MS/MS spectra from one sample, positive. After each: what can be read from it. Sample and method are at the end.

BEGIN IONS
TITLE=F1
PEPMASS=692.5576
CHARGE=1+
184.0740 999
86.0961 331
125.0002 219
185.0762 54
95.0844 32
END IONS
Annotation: Lipid: PC O-30:0 (C38H78NO7P, [M+H]+). Only the total of carbons and double bonds is known. RT 4.7 min.
Peaks:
m/z 86.0961 C5H12N+

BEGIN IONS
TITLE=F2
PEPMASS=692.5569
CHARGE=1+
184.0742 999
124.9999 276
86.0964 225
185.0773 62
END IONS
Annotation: Level 3: PC O-30:0 | C38H78NO7P | [M+H]+. RT 4.8 min.
Peaks:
m/z 86.0964 C5H12N+

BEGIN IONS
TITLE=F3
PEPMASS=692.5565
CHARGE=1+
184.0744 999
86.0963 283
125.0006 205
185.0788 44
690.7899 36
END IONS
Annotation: [M+H]+ of PC O-30:0, C38H78NO7P (rule-based lipid annotation). RT 4.8 min.
Peaks:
m/z 86.0963 C5H12N+

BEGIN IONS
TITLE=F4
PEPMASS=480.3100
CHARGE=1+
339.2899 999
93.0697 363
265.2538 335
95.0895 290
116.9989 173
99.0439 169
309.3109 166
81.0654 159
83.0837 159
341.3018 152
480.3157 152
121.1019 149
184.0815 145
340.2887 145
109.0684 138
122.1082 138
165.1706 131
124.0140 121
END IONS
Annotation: Lipid: LPE 18:1 (C23H46NO7P, [M+H]+). The chain is known only by its carbons and double bonds. RT 5.3 min.
Peaks:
m/z 339.2899 C21H39O3+
m/z 265.2538 C18H33O+
m/z 121.1019 C9H13+
m/z 99.0439 C5H7O2+
m/z 93.0697 C7H9+

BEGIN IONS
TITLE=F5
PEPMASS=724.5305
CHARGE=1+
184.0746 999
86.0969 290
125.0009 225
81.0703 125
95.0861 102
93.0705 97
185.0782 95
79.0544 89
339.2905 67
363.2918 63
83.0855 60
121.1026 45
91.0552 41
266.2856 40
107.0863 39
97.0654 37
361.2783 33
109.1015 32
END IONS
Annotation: Ion formula C41H75NO7P+; adduct and structure open. Class: Glycerophospholipids. (p = 0.92). RT 5.3 min.
Peaks:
m/z 363.2918 C23H39O3+
m/z 339.2905 C21H39O3+
m/z 121.1026 C9H13+
m/z 95.0861 C7H11+
m/z 93.0705 C7H9+
m/z 91.0552 C7H7+
m/z 86.0969 C5H12N+
m/z 83.0855 C6H11+
m/z 81.0703 C6H9+
m/z 79.0544 C6H7+

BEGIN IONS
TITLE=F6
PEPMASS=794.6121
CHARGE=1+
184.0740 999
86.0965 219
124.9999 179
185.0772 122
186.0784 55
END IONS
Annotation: Ion C46H85NO7P+, likely [M+H]+ of C46H84NO7P; structure open. Class: Glycerophospholipids. (p = 0.96). RT 5.5 min.
Peaks:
m/z 86.0965 C5H12N+

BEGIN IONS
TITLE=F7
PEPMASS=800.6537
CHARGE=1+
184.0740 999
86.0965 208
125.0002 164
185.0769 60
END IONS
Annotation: ether phosphatidylcholine; PC O-38:2; C46H90NO7P; [M+H]+. RT 5.7 min.
Peaks:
m/z 86.0965 C5H12N+

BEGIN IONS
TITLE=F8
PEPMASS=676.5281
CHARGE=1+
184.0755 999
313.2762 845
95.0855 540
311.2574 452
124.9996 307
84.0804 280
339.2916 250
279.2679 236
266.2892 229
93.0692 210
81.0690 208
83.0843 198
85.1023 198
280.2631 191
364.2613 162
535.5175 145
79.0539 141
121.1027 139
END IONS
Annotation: Level 3: PC O-29:1 | C37H74NO7P | [M+H]+. RT 5.9 min.
Peaks:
m/z 339.2916 C21H39O3+
m/z 313.2762 C19H37O3+
m/z 311.2574 C19H35O3+
m/z 280.2631 C18H34NO+
m/z 279.2679 C19H35O+
m/z 121.1027 C9H13+
m/z 95.0855 C7H11+
m/z 93.0692 C7H9+
m/z 85.1023 C6H13+
m/z 84.0804 C5H10N+
m/z 83.0843 C6H11+
m/z 81.0690 C6H9+
m/z 79.0539 C6H7+

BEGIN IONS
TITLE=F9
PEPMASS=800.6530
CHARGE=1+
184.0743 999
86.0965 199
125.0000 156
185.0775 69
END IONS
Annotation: Lipid: PC O-38:2 (C46H90NO7P, [M+H]+). RT 6.0 min.
Peaks:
m/z 86.0965 C5H12N+

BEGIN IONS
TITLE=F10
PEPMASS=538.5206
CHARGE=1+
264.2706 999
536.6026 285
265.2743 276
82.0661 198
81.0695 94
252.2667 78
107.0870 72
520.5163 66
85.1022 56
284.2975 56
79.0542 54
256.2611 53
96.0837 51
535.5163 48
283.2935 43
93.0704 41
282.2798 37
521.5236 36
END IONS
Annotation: Fragments are those of a ceramide. Mass fits Cer 18:1;O2/16:0, C34H67NO3, as [M+H]+. RT 6.1 min.
Peaks:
m/z 284.2975 C18H38NO+
m/z 264.2706 C18H34N+
m/z 107.0870 C8H11+
m/z 93.0704 C7H9+
m/z 85.1022 C6H13+
m/z 82.0661 C5H8N+
m/z 81.0695 C6H9+
m/z 79.0542 C6H7+

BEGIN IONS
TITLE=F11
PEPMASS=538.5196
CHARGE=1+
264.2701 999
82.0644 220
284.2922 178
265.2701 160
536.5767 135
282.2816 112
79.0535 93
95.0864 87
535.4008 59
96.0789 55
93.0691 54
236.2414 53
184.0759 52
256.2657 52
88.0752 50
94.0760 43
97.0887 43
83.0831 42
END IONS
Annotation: Level 3: Cer 18:1;O2/16:0 | C34H67NO3 | [M+H]+. Double-bond positions are not determined. RT 6.1 min.
Peaks:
m/z 282.2816 C18H36NO+
m/z 264.2701 C18H34N+
m/z 256.2657 C16H34NO+
m/z 95.0864 C7H11+
m/z 93.0691 C7H9+
m/z 88.0752 C4H10NO+
m/z 82.0644 C5H8N+
m/z 79.0535 C6H7+

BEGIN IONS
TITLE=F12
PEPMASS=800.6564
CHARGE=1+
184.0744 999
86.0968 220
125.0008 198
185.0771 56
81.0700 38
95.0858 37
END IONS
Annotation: Lipid: PC O-38:2 (C46H90NO7P, [M+H]+). RT 6.5 min.
Peaks:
m/z 86.0968 C5H12N+

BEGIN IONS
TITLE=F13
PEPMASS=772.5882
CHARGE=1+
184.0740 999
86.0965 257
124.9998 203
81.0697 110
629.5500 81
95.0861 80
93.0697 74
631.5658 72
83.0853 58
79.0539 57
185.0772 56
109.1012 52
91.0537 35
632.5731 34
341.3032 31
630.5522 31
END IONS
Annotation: Ion formula C43H83NO8P+; adduct and structure open. Class: Glycerophospholipids. (p = 0.99). RT 6.6 min.
Peaks:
m/z 631.5658 C41H75O4+
m/z 629.5500 C41H73O4+
m/z 109.1012 C8H13+
m/z 95.0861 C7H11+
m/z 93.0697 C7H9+
m/z 86.0965 C5H12N+
m/z 83.0853 C6H11+
m/z 81.0697 C6H9+
m/z 79.0539 C6H7+

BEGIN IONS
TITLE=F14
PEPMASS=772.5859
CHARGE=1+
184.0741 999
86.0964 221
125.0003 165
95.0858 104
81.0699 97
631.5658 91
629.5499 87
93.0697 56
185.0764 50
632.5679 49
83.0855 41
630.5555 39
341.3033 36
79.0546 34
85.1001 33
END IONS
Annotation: Ion formula C43H83NO8P+; adduct and structure open. Class: Glycerophospholipids. (p = 0.99). RT 6.9 min.
Peaks:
m/z 631.5658 C41H75O4+
m/z 95.0858 C7H11+
m/z 93.0697 C7H9+
m/z 86.0964 C5H12N+
m/z 83.0855 C6H11+
m/z 81.0699 C6H9+

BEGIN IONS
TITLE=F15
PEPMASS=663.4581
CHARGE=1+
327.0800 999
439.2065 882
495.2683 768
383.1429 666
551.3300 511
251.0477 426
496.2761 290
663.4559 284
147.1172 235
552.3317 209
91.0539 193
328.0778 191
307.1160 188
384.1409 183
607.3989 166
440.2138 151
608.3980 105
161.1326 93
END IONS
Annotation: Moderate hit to Tris(2,4-di-tert-butylphenyl)phosphate, C(C)(C)(C)c1ccc(OP(=O)(Oc2ccc(C(C)(C)C)cc2C(C)(C)C)Oc2ccc(C(C)(C)C)cc2C(C)(C)C)c(C(C)(C)C)c1; C42H63O4P as [M+H]+. The formula is firmer than the structure. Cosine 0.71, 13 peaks. RT 6.9 min.
Peaks:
m/z 663.4559 C42H64O4P+ (precursor)
m/z 551.3300 C34H48O4P+
m/z 495.2683 C30H40O4P+
m/z 439.2065 C26H32O4P+
m/z 383.1429 C22H24O4P+

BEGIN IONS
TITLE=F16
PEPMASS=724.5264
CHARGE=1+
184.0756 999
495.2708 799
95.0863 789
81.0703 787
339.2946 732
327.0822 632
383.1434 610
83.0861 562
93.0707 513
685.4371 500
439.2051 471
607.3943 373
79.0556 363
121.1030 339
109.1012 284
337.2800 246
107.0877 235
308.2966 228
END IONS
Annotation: Ion formula probably C41H75NO7P+. (p = 0.56). RT 7.0 min.
Peaks:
m/z 308.2966 C20H38NO+
m/z 121.1030 C9H13+
m/z 109.1012 C8H13+
m/z 95.0863 C7H11+
m/z 93.0707 C7H9+
m/z 83.0861 C6H11+
m/z 81.0703 C6H9+
m/z 79.0556 C6H7+

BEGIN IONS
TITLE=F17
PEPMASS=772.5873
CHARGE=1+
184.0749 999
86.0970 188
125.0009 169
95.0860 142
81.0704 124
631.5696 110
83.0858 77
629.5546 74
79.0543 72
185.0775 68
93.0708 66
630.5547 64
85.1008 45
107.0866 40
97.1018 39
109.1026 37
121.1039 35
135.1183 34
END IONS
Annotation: Ion formula C43H83NO8P+; adduct and structure open. Class: Glycerophospholipids. (p = 0.99). RT 7.2 min.
Peaks:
m/z 631.5696 C41H75O4+
m/z 630.5547 C37H77NO4P+
m/z 629.5546 C41H73O4+
m/z 107.0866 C8H11+
m/z 95.0860 C7H11+
m/z 93.0708 C7H9+
m/z 86.0970 C5H12N+
m/z 85.1008 C6H13+
m/z 83.0858 C6H11+
m/z 81.0704 C6H9+
m/z 79.0543 C6H7+

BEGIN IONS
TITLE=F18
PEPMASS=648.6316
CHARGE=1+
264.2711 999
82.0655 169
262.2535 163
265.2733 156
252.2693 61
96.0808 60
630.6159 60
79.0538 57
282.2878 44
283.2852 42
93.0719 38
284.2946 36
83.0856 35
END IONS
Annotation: Ion C42H82NO3+, likely [M+H]+ of C42H81NO3; structure open. Class: Sphingolipids. (p = 0.98). RT 7.2 min.
Peaks:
m/z 630.6159 C42H80NO2+
m/z 264.2711 C18H34N+
m/z 262.2535 C18H32N+
m/z 252.2693 C17H34N+
m/z 96.0808 C6H10N+
m/z 82.0655 C5H8N+
m/z 79.0538 C6H7+

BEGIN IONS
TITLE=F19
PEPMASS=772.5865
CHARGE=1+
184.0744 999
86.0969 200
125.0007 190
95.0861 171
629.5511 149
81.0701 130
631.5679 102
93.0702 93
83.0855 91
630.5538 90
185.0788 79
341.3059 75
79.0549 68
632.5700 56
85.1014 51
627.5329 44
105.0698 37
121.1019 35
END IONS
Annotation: Ion formula C43H83NO8P+; adduct and structure open. Class: Glycerophospholipids. (p = 0.99). RT 7.2 min.
Peaks:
m/z 631.5679 C41H75O4+
m/z 629.5511 C41H73O4+
m/z 341.3059 C21H41O3+
m/z 95.0861 C7H11+
m/z 93.0702 C7H9+
m/z 86.0969 C5H12N+
m/z 85.1014 C6H13+
m/z 83.0855 C6H11+
m/z 81.0701 C6H9+
m/z 79.0549 C6H7+

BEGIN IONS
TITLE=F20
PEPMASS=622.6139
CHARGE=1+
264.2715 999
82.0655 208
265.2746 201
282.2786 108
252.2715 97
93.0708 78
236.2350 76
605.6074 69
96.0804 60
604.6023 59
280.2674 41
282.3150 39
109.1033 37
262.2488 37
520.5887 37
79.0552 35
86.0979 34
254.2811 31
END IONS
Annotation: Head-group and chain ions give ceramide: Cer 18:1;O2/22:0, C40H79NO3, [M+H]+. RT 7.3 min.
Peaks:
m/z 604.6023 C40H78NO2+
m/z 282.2786 C18H36NO+
m/z 264.2715 C18H34N+
m/z 252.2715 C17H34N+
m/z 96.0804 C6H10N+
m/z 93.0708 C7H9+
m/z 82.0655 C5H8N+

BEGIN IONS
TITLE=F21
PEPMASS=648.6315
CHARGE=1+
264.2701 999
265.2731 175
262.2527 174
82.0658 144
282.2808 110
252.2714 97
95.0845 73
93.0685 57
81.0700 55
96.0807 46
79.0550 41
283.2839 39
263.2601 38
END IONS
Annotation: [M+H]+ of Cer 18:1;O2/24:1, C42H81NO3 (rule-based lipid annotation). RT 7.3 min.
Peaks:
m/z 282.2808 C18H36NO+
m/z 264.2701 C18H34N+
m/z 262.2527 C18H32N+
m/z 252.2714 C17H34N+
m/z 96.0807 C6H10N+
m/z 95.0845 C7H11+
m/z 82.0658 C5H8N+
m/z 81.0700 C6H9+
m/z 79.0550 C6H7+

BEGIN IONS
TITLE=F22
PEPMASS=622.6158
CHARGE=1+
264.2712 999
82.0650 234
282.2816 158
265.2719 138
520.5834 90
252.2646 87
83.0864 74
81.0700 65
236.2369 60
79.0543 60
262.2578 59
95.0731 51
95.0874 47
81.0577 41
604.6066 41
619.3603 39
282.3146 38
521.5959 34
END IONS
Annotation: Head-group and chain ions give ceramide: Cer 18:1;O2/22:0, C40H79NO3, [M+H]+. Double-bond positions are not determined. RT 7.3 min.
Peaks:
m/z 604.6066 C40H78NO2+
m/z 520.5834 C36H74N+
m/z 282.2816 C18H36NO+
m/z 264.2712 C18H34N+
m/z 236.2369 C16H30N+
m/z 83.0864 C6H11+
m/z 82.0650 C5H8N+
m/z 81.0700 C6H9+
m/z 79.0543 C6H7+

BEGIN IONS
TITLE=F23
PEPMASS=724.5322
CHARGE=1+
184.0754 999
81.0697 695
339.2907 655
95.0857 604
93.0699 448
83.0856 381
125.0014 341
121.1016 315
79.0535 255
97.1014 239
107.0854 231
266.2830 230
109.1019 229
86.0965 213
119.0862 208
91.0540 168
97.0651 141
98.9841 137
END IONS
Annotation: Ion formula probably C41H75NO7P+. (p = 0.56). RT 7.3 min.
Peaks:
m/z 339.2907 C21H39O3+
m/z 266.2830 C18H36N+
m/z 121.1016 C9H13+
m/z 119.0862 C9H11+
m/z 109.1019 C8H13+
m/z 107.0854 C8H11+
m/z 98.9841 H4O4P+
m/z 97.1014 C7H13+
m/z 97.0651 C6H9O+
m/z 95.0857 C7H11+
m/z 93.0699 C7H9+
m/z 91.0540 C7H7+
m/z 86.0965 C5H12N+
m/z 83.0856 C6H11+
m/z 81.0697 C6H9+
m/z 79.0535 C6H7+

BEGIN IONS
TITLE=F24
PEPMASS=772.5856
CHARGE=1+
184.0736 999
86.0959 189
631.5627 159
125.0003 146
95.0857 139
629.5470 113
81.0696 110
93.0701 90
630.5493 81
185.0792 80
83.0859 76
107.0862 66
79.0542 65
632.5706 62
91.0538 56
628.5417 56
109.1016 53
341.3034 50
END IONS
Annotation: Ion formula C43H83NO8P+; adduct and structure open. (p = 0.99). RT 7.3 min.
Peaks:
m/z 632.5706 C37H79NO4P+
m/z 630.5493 C40H72NO4+
m/z 628.5417 C37H75NO4P+
m/z 341.3034 C21H41O3+
m/z 109.1016 C8H13+
m/z 107.0862 C8H11+
m/z 95.0857 C7H11+
m/z 93.0701 C7H9+
m/z 91.0538 C7H7+
m/z 86.0959 C5H12N+
m/z 83.0859 C6H11+
m/z 81.0696 C6H9+
m/z 79.0542 C6H7+

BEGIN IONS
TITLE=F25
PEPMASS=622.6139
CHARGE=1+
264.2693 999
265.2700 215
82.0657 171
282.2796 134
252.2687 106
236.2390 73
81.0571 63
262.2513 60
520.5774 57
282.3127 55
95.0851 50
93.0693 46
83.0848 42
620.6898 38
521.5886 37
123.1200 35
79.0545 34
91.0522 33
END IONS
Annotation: [M+H]+ of Cer 18:1;O2/22:0, C40H79NO3 (rule-based lipid annotation). RT 7.3 min.
Peaks:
m/z 282.2796 C18H36NO+
m/z 264.2693 C18H34N+
m/z 262.2513 C18H32N+
m/z 252.2687 C17H34N+
m/z 236.2390 C16H30N+
m/z 95.0851 C7H11+
m/z 93.0693 C7H9+
m/z 83.0848 C6H11+
m/z 82.0657 C5H8N+

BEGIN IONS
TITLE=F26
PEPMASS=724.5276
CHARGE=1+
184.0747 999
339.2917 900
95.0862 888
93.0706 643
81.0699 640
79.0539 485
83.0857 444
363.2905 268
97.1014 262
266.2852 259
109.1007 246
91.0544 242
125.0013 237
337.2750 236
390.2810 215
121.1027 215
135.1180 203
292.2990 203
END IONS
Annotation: Ion formula probably C41H75NO7P+. (p = 0.56). RT 7.3 min.
Peaks:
m/z 363.2905 C23H39O3+
m/z 339.2917 C21H39O3+
m/z 337.2750 C21H37O3+
m/z 292.2990 C20H38N+
m/z 266.2852 C18H36N+
m/z 135.1180 C10H15+
m/z 121.1027 C9H13+
m/z 109.1007 C8H13+
m/z 97.1014 C7H13+
m/z 95.0862 C7H11+
m/z 93.0706 C7H9+
m/z 91.0544 C7H7+
m/z 83.0857 C6H11+
m/z 81.0699 C6H9+
m/z 79.0539 C6H7+

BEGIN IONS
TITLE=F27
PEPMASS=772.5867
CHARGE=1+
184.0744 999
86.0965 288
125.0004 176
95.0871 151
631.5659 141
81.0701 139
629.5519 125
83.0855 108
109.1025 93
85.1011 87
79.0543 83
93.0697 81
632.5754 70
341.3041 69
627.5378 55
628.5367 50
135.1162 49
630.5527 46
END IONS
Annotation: Ion formula C43H83NO8P+; adduct and structure open. Class: Glycerophospholipids. (p = 0.97). RT 7.3 min.
Peaks:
m/z 632.5754 C37H79NO4P+
m/z 631.5659 C41H75O4+
m/z 629.5519 C41H73O4+
m/z 627.5378 C41H71O4+
m/z 341.3041 C21H41O3+
m/z 135.1162 C10H15+
m/z 109.1025 C8H13+
m/z 95.0871 C7H11+
m/z 93.0697 C7H9+
m/z 86.0965 C5H12N+
m/z 85.1011 C6H13+
m/z 83.0855 C6H11+
m/z 81.0701 C6H9+
m/z 79.0543 C6H7+

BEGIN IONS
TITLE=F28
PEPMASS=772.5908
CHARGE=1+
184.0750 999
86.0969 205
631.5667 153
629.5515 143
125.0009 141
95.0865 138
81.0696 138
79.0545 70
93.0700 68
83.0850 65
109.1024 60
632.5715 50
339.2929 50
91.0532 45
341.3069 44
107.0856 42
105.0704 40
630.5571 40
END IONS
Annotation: Ion formula C43H83NO8P+; adduct and structure open. Class: Glycerophospholipids. (p = 0.99). RT 7.4 min.
Peaks:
m/z 631.5667 C41H75O4+
m/z 629.5515 C41H73O4+
m/z 341.3069 C21H41O3+
m/z 109.1024 C8H13+
m/z 107.0856 C8H11+
m/z 105.0704 C8H9+
m/z 95.0865 C7H11+
m/z 93.0700 C7H9+
m/z 91.0532 C7H7+
m/z 86.0969 C5H12N+
m/z 83.0850 C6H11+
m/z 81.0696 C6H9+
m/z 79.0545 C6H7+

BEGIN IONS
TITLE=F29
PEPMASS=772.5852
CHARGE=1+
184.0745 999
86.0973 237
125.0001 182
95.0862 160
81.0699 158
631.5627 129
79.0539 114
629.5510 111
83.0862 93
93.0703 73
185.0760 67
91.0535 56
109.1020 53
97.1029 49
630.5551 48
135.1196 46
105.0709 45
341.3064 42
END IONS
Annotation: Ion formula C43H83NO8P+; adduct and structure open. Class: Glycerophospholipids. (p = 0.99). RT 7.4 min.
Peaks:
m/z 629.5510 C41H73O4+
m/z 341.3064 C21H41O3+
m/z 109.1020 C8H13+
m/z 105.0709 C8H9+
m/z 97.1029 C7H13+
m/z 95.0862 C7H11+
m/z 93.0703 C7H9+
m/z 91.0535 C7H7+
m/z 86.0973 C5H12N+
m/z 83.0862 C6H11+
m/z 81.0699 C6H9+
m/z 79.0539 C6H7+

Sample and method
Organisms in the study include: Mus musculus, Trypanosoma cruzi
MS platform: maXis
Data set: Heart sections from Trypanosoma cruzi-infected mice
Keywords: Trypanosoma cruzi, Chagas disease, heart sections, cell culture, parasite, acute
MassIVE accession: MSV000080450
